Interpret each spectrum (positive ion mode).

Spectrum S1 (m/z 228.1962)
228.195/100 "C13H26NO2+ (precursor)"
175.147/43 "C13H19+ (2 H2O + NH3 lost)"
95.087/37
193.158/32 "C13H21O+ (H2O + NH3 lost)"
67.056/27
211.169/26 "C13H23O2+ (NH3 lost)"
81.071/16
109.102/16 "C8H13+ (C5H13NO2 lost)"
55.057/12
133.101/12 "C10H13+ (C3H13NO2 lost)"
83.087/10
151.149/8 "C11H19+ (C2H7NO2 lost)"
119.086/6 "C9H11+ (C4H15NO2 lost)"
97.102/6 "C7H13+ (C6H13NO2 lost)"
69.072/6
210.186/6 "C13H24NO+ (H2O lost)"
147.116/5 "C11H15+ (C2H11NO2 lost)"
79.055/5 "C6H7+ (C7H19NO2 lost)"
93.070/5 "C7H9+ (C6H17NO2 lost)"
137.097/5
123.115/4
149.133/4 "C11H17+ (C2H9NO2 lost)"
Interpretation: Ion formula C13H26NO2+; adduct and structure open. Class: Fatty Acyls. Estimated probability 1.00. tR 0.5 min.

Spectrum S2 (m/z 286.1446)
286.144/100 "C17H20NO3+ (precursor)"
201.054/85 "C12H9O3+ from *C(=O)C=CC=Cc1ccc2c(c1)OCO2"
115.055/19 "C9H7+ (C8H13NO3 lost)"
135.044/18 "C8H7O2+ (C9H13NO lost)"
143.049/13 "C10H7O+ (C7H13NO2 lost)"
171.044/12 "C11H7O2+ (C6H13NO lost)"
59.064/7
173.059/5 "C11H9O2+ from *C=CC=Cc1ccc2c(c1)OCO2"
159.043/4
Interpretation: C17H19NO3, seen as [M+H]+. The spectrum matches Piperine, O=C(C=CC=Cc1ccc2c(c1)OCO2)N1CCCCC1 (MSI level 2). Belongs to Alkaloids and derivatives. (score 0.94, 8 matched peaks). tR 0.5 min.

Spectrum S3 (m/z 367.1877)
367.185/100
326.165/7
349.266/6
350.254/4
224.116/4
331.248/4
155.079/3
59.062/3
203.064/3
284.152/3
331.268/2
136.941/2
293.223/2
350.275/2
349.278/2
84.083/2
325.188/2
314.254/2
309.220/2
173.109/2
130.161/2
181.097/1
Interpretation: Unassigned. tR 0.5 min.

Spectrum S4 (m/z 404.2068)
387.179/100 "C22H27O6+ (NH3 lost)"
105.070/34 "C8H9+"
121.065/27 "C8H9O+"
404.205/26 "C22H30NO6+ (precursor)"
267.124/19 "C14H19O5+ (C8H11NO lost)"
119.049/7 "C8H7O+"
129.055/6 "C6H9O3+"
147.064/6 "C6H11O4+"
93.072/5
281.102/4 "C14H17O6+ (C8H13N lost)"
69.035/4
369.173/3
351.296/3
387.302/2
369.231/2
Interpretation: Likely formula C22H26O6 ([M+NH4]+, ion C22H30NO6+). Estimated probability 0.99. tR 0.5 min.
Candidates for C22H26O6 [M+NH4]+, with the chance of each: Cc1ccc(C2OC3COC(c4ccc(C)cc4)OC3C(C(O)CO)O2)cc1 0.47 | Cc1cccc(C2OC3COC(c4cccc(C)c4)OC3C(C(O)CO)O2)c1 0.06 | Cc1ccccc1C1OC2COC(c3ccccc3C)OC2C(C(O)CO)O1 0.05 | Cc1ccc(C2OCC(C3OC(c4ccc(C)cc4)OC3C(O)CO)O2)cc1 0.04 | not listed 0.38

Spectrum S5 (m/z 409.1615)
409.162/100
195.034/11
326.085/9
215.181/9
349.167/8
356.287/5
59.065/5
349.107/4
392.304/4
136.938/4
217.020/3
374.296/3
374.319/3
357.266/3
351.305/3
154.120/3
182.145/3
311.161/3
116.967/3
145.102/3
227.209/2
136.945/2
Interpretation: No annotation. tR 0.6 min.

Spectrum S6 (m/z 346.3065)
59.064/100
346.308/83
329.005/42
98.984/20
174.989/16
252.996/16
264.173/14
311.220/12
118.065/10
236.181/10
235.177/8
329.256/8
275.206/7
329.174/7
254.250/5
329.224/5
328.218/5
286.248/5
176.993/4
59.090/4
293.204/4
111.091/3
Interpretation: No confident match or formula. tR 0.6 min.

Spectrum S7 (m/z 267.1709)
98.985/100 "H4O4P+ (C12H24 lost)"
267.172/35 "C12H28O4P+ (precursor)"
155.047/22 "C4H12O4P+ (C8H16 lost)"
211.109/21 "C8H20O4P+ from *OP(=O)(OCCCC)OCCCC"
80.976/6
Interpretation: C12H27O4P, seen as [M+H]+; assigned to Tributyl phosphate, CCCCOP(=O)(OCCCC)OCCCC. Class: Organic phosphoric acids and derivatives. Estimated probability 0.92. tR 1.1 min.
Candidates for C12H27O4P [M+H]+, with the chance of each: Tributyl phosphate, CCCCOP(=O)(OCCCC)OCCCC 0.92 | not listed 0.08

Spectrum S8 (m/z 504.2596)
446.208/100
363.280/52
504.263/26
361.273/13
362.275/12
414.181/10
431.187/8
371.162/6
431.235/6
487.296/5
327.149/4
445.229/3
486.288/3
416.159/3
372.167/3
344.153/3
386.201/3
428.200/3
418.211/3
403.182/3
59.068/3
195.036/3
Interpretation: Not annotated. tR 1.2 min.

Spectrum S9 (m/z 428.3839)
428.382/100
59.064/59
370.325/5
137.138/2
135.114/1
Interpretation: Unassigned. tR 1.3 min.

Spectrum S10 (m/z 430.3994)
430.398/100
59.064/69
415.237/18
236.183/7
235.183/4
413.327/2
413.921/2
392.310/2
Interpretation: Unknown. tR 1.3 min.

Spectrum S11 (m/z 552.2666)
552.268/100 "C26H44NNaO8P+ (precursor)"
509.230/29 "C24H39NaO8P+ (C2H5N lost)"
411.253/16
164.008/8 "C2H8NNaO4P+"
463.220/6 "C23H37NaO6P+ (C3H7NO2 lost)"
120.967/5
389.270/3 "C24H37O4+ (C2H7NNaO4P lost)"
364.257/2
176.992/1 "C3H7NaO5P+"
476.378/1
463.243/1
184.072/1
506.269/1
185.081/1
414.325/1
103.041/1
371.100/1
189.077/1
516.241/1
458.366/1
432.224/1
222.997/1
Interpretation: Likely formula C26H44NO8P ([M+Na]+, ion C26H44NNaO8P+). Class: Glycerophospholipids. Estimated probability 0.94. tR 1.3 min.
Candidates for C26H44NO8P [M+Na]+, with the chance of each: CCCCCC=CCC=CCC=CCC=CCCCC(=O)OC(COC=O)COP(=O)(O)OCCN (in silico) 0.14 | CCCCCC=CCC=CCC=CCC=CCCCC(=O)OCC(COP(=O)(O)OCCN)OC=O (in silico) 0.06 | not listed 0.80

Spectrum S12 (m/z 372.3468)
354.337/100 "C22H44NO2+ (H2O lost)"
372.348/87 "C22H46NO3+ (precursor)"
337.311/45 "C22H41O2+ (H2O + NH3 lost)"
319.301/24 "C22H39O+ (2 H2O + NH3 lost)"
336.325/19 "C22H42NO+ (2 H2O lost)"
97.102/9 "C7H13+"
301.289/7 "C22H37+ (H9NO3 lost)"
95.088/6
83.088/6
309.313/6
355.324/6
69.072/5
123.117/5 "C9H15+"
175.150/5
125.131/5
235.208/5
111.118/5 "C8H15+"
221.197/4
121.102/4 "C9H13+"
133.101/4 "C10H13+"
135.119/4
109.102/4
Interpretation: Likely formula C22H45NO3 ([M+H]+, ion C22H46NO3+). Estimated probability 0.88. tR 1.4 min.

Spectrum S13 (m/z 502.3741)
502.374/100 "C27H52NO7+ (precursor)"
485.347/70 "C27H49O7+ (NH3 lost)"
359.206/27 "C18H31O7+ (C9H21N lost)"
291.232/11
361.275/10
133.086/8
165.091/6 "C10H13O2+"
247.205/6 "C17H27O+"
89.061/5
177.112/5
121.065/5 "C8H9O+"
209.116/4 "C12H17O3+"
335.257/2
315.182/2
271.155/2
71.088/1
Interpretation: Likely formula C27H48O7 ([M+NH4]+, ion C27H52NO7+). Class: Benzene and substituted derivatives. Estimated probability 0.90. tR 1.4 min.
Candidates for C27H48O7 [M+NH4]+, with the chance of each: CCCCCCC(C)(C)c1ccc(OCCOCCOCCOCCOCCOCCO)cc1 0.13 | CCCCCCCCCc1ccc(OCCOCCOCCOCCOCCOCCO)cc1 0.12 | not listed 0.75

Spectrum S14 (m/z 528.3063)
387.289/100 "C25H39O3+ (C2H8NO4P lost)"
528.306/76 "C27H47NO7P+ (precursor)"
387.252/5
383.139/4
485.230/4
365.265/4
356.294/3
510.297/3
493.357/2
119.086/2
164.008/2
117.069/2
Interpretation: [M+H]+ of LPE 22:5, C27H46NO7P (rule-based lipid annotation). tR 1.4 min.

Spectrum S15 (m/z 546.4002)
546.400/100 "C29H56NO8+ (precursor)"
529.375/49 "C29H53O8+ (NH3 lost)"
184.073/12 "C9H12O4+•"
403.233/11 "C20H35O8+ (C9H21N lost)"
291.233/10 "C19H31O2+"
133.086/7
247.207/5 "C17H27O+"
89.061/4
177.112/4
165.092/4 "C10H13O2+"
335.258/3
121.065/2 "C8H9O+"
209.118/2 "C12H17O3+"
221.139/1
315.182/1
147.082/1
71.089/1
Interpretation: Likely formula C29H52O8 ([M+NH4]+, ion C29H56NO8+). Class: Benzene and substituted derivatives. Estimated probability 0.99. tR 1.4 min.
Candidates for C29H52O8 [M+NH4]+, with the chance of each: CCCCCCC(C)(C)c1ccc(OCCOCCOCCOCCOCCOCCOCCO)cc1 0.31 | CCCCCCCCCc1ccc(OCCOCCOCCOCCOCCOCCOCCO)cc1 0.15 | CCC(C)CCC(CC)c1ccc(OCCOCCOCCOCCOCCOCCOCCO)cc1 0.05 | CC(C)CCCCCCc1ccc(OCCOCCOCCOCCOCCOCCOCCO)cc1 0.04 | not listed 0.45

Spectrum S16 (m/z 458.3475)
441.321/100 "C25H45O6+ (NH3 lost)"
458.348/83 "C25H48NO6+ (precursor)"
315.180/61 "C16H27O6+ (C9H21N lost)"
165.091/12 "C10H13O2+"
133.086/9
121.065/9 "C8H9O+"
291.231/8
89.061/7
247.205/6 "C17H27O+"
209.117/5 "C12H17O3+"
177.113/3
71.090/3
335.255/2
Interpretation: Likely formula C25H44O6 ([M+NH4]+, ion C25H48NO6+). Class: Benzene and substituted derivatives. Estimated probability 0.99. tR 1.4 min.
Candidates for C25H44O6 [M+NH4]+, with the chance of each: CCCCCCC(C)(C)c1ccc(OCCOCCOCCOCCOCCO)cc1 0.50 | CCCCCCCCCc1ccc(OCCOCCOCCOCCOCCO)cc1 0.06 | CCC(C)CCC(CC)c1ccc(OCCOCCOCCOCCOCCO)cc1 0.04 | CCCCCC(C)(CC)c1ccc(OCCOCCOCCOCCOCCO)cc1 0.04 | not listed 0.36

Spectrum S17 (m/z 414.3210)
271.154/100 "C14H23O5+ (C9H21N lost)"
397.295/97 "C23H41O5+ (NH3 lost)"
414.322/67 "C23H44NO5+ (precursor)"
121.065/18 "C8H9O+"
165.090/16
89.062/7
209.116/7 "C12H17O3+"
133.086/7
291.230/7
247.205/4
71.088/4
177.114/3
85.104/3
396.347/3
147.080/2
57.074/2
Interpretation: Likely formula C23H40O5 ([M+NH4]+, ion C23H44NO5+). Estimated probability 0.95. tR 1.5 min.
Candidates for C23H40O5 [M+NH4]+, with the chance of each: CCCCCCC(C)(C)c1ccc(OCCOCCOCCOCCO)cc1 0.30 | not listed 0.70

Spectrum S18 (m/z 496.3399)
496.340/100 "C24H51NO7P+ (precursor)"
184.074/43 "C5H15NO4P+"
478.329/15 "C24H49NO6P+ (H2O lost)"
104.108/10
313.274/2 "C19H37O3+ (C5H14NO4P lost)"
125.000/2 "C2H6O4P+"
86.098/2
494.771/2
258.111/1
166.063/1
419.256/1
Interpretation: Level 3: LPC 16:0 | C24H50NO7P | [M+H]+. tR 1.5 min.

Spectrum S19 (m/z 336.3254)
336.326/100 "C22H42NO+ (precursor)"
319.298/54 "C22H39O+ (NH3 lost)"
301.289/20 "C22H37+ (H2O + NH3 lost)"
151.097/8
81.073/7
95.087/6
69.073/5
67.057/5
83.087/5
109.103/5
123.118/4 "C9H15+"
161.133/4 "C12H17+ (C10H25NO lost)"
151.146/4
135.118/4 "C10H15+"
119.087/4 "C9H11+"
121.101/3 "C9H13+"
318.291/3
137.132/3 "C10H17+ (C12H25NO lost)"
97.102/3 "C7H13+"
133.101/3 "C10H13+"
147.117/3 "C11H15+ (C11H27NO lost)"
55.057/3
Interpretation: Ion formula C22H42NO+; adduct and structure open. Estimated probability 0.96. tR 1.8 min.

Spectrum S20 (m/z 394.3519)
377.326/100 "C21H45O5+ (NH3 lost)"
394.352/24 "C21H48NO5+ (precursor)"
195.122/22 "C8H19O5+ (C13H29N lost)"
133.086/7
89.061/5
232.983/4
293.004/4
71.088/3
177.112/3
57.074/3
85.103/2
Interpretation: Likely formula C21H44O5 ([M+NH4]+, ion C21H48NO5+). Class: Organooxygen compounds. Estimated probability 0.92. tR 1.8 min.
Candidates for C21H44O5 [M+NH4]+, with the chance of each: 2-[2-[2-(2-tridecoxyethoxy)ethoxy]ethoxy]ethanol, CCCCCCCCCCCCCOCCOCCOCCOCCO 0.26 | 2-[2-[2-[2-(11-methyldodecoxy)ethoxy]ethoxy]ethoxy]ethanol, CC(C)CCCCCCCCCCOCCOCCOCCOCCO 0.03 | not listed 0.71

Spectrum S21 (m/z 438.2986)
438.298/100 "C21H45NO6P+ (precursor)"
266.284/34 "C18H36N+ (C3H9O6P lost)"
420.287/15 "C21H43NO5P+ (H2O lost)"
284.294/15 "C18H38NO+ (C3H7O5P lost)"
364.262/4 "C18H39NO4P+ (C3H6O2 lost)"
421.353/4
395.259/2
155.010/1 "C3H8O5P+"
319.197/1
239.148/1
Interpretation: C21H44NO6P, seen as [M+H]+: LPE O-16:1. The chain is known only by its carbons and double bonds. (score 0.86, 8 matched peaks). tR 1.9 min.

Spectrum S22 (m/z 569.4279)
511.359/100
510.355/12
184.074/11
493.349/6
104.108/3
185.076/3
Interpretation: Unknown. tR 1.9 min.

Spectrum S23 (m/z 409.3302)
409.332/100 "C25H45O4+ (precursor)"
165.090/23 "C10H13O2+"
151.075/21 "C9H11O2+"
177.090/19 "C11H13O2+"
321.242/11 "C20H33O3+ (C5H12O lost)"
191.106/10 "C12H15O2+"
57.072/10
179.106/10 "C11H15O2+"
391.321/10 "C25H43O3+ (H2O lost)"
71.087/10
279.195/10 "C17H27O3+ (C8H18O lost)"
163.075/9 "C10H11O2+"
265.180/9 "C16H25O3+ (C9H20O lost)"
293.211/9 "C18H29O3+ (C7H16O lost)"
307.226/9 "C19H31O3+ (C6H14O lost)"
251.164/8 "C15H23O3+ (C10H22O lost)"
205.122/8 "C13H17O2+"
335.259/8 "C21H35O3+ (C4H10O lost)"
85.102/7 "C6H13+"
373.310/7 "C25H41O2+ (2 H2O lost)"
219.136/7
233.154/6
Interpretation: Formula only (level 4): ion C25H45O4+; adduct uncertain. tR 1.9 min.

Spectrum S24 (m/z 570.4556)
570.458/100 "C29H64NO9+ (precursor)"
553.431/18 "C29H61O9+ (NH3 lost)"
512.361/12
133.086/3 "C6H13O3+"
511.158/3
371.228/2 "C16H35O9+ (C13H29N lost)"
89.061/2
511.359/2
177.111/2 "C8H17O4+"
271.263/1 "C17H35O2+"
568.656/1
184.074/1
147.102/1 "C7H15O3+"
315.290/1
221.138/1 "C10H21O5+"
376.316/1
540.317/1
103.076/1
385.244/1
185.077/1
494.346/1
71.088/1
Interpretation: Likely formula C29H60O9 ([M+NH4]+, ion C29H64NO9+). Class: Organooxygen compounds. Estimated probability 0.94. tR 2.0 min.
Candidates for C29H60O9 [M+NH4]+, with the chance of each: CCCCCCCCCCCCCOCCOCCOCCOCCOCCOCCOCCOCCO 0.38 | CC(C)CCCCCCCCCCOCCOCCOCCOCCOCCOCCOCCOCCO 0.06 | CCC(C)CCCCCCCCCOCCOCCOCCOCCOCCOCCOCCOCCO (in silico) 0.03 | not listed 0.53

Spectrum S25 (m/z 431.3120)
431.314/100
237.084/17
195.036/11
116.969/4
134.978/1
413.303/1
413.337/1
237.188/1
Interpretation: Unknown. tR 2.0 min.

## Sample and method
Sample origin: Homo sapiens
Study design: Lipidomics of subcutaneous white adipose tissue biopsies from patients carrying different hormone-sensitive lipase (HSL) variants. The design compares wild type, heterozygous and knockout HSL carriers.
Method: QTOF positive mode
Material: white subcutaneous adipose tissue
Data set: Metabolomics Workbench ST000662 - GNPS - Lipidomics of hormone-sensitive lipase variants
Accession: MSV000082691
